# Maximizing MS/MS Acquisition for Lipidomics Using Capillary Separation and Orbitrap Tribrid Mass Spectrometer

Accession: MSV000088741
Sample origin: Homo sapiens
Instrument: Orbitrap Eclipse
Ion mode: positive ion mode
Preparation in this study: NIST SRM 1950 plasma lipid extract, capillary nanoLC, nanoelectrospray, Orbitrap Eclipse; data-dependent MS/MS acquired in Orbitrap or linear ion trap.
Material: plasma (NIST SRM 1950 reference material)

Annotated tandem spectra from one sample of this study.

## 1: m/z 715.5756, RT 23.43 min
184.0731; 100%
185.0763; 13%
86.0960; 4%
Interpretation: Fragments are those of a sphingomyelin. Mass fits SM 35:2;O2, C40H79N2O6P, as [M+H]+.
Peak assignments: 184.0731 C5H15NO4P+

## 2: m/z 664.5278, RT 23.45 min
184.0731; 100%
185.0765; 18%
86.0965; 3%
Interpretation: Lipid: PC O-28:0 (C36H74NO7P, [M+H]+).
Peak assignments: 184.0731 C5H15NO4P+

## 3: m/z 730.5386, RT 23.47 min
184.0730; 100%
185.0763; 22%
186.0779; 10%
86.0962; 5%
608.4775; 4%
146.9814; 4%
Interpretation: Ion C40H77NO8P+, likely [M+H]+ of C40H76NO8P; structure open. Likely class: Glycerophospholipids.
Peak assignments: 608.4775 C36H67NO4P+; 184.0730 C5H15NO4P+; 86.0962 C5H12N+

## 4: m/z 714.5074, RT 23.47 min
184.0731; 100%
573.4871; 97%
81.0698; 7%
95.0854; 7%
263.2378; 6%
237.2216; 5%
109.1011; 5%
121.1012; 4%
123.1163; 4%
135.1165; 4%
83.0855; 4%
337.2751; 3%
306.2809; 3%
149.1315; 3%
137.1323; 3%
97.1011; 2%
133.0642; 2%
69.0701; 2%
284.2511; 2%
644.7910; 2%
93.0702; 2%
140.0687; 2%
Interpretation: The ion is C39H73NO8P+. Likely class: Glycerophospholipids.
Peak assignments: 573.4871 C37H65O4+; 184.0731 C5H15NO4P+; 123.1163 C9H15+; 121.1012 C9H13+; 109.1011 C8H13+; 95.0854 C7H11+; 81.0698 C6H9+

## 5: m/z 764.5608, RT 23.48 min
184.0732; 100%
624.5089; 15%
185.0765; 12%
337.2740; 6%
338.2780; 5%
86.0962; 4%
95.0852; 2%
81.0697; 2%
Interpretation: Level 3: PC O-36:6 | C44H78NO7P | [M+H]+.
Peak assignments: 624.5089 C37H71NO4P+; 337.2740 C21H37O3+; 184.0732 C5H15NO4P+
